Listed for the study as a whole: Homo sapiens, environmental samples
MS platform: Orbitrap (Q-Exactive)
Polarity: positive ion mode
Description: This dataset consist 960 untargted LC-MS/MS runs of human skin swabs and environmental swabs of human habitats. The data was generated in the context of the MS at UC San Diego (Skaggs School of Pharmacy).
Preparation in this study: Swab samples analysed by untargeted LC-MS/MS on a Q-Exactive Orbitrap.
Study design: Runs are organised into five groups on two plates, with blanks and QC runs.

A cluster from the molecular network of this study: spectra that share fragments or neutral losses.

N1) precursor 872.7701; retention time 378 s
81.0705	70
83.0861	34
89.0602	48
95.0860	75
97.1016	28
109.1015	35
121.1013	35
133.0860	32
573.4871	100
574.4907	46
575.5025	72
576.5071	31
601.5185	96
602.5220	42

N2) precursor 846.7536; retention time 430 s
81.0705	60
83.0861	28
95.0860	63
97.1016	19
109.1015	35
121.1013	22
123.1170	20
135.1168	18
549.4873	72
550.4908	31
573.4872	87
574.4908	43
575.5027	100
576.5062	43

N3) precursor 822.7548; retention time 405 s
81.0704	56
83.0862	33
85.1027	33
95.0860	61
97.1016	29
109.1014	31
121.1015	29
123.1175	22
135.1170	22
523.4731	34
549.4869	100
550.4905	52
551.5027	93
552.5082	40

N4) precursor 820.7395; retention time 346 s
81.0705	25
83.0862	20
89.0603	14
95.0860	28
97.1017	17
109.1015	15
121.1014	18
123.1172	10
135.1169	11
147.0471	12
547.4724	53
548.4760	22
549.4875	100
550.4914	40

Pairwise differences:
N1 vs N2: delta m/z 26.0165, +C2H2
N2 vs N3: delta m/z 23.9988, +C2
N2 vs N4: delta m/z 26.0141, +C2H2

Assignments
N2: [M+NH4]+ of TG 50:3, C53H96O6 (rule-based lipid annotation).
N1: triacylglycerol; TG 52:4; C55H98O6; [M+NH4]+.
N3: Fragments: 523.4731 C33H63O4+, 95.0860 C7H11+, 83.0862 C6H11+, 81.0704 C6H9+. Lipid: TG 48:1 (C51H96O6, [M+NH4]+). Only the total of carbons and double bonds is known.
N4: [M+NH4]+ of TG 48:2, C51H94O6 (rule-based lipid annotation).
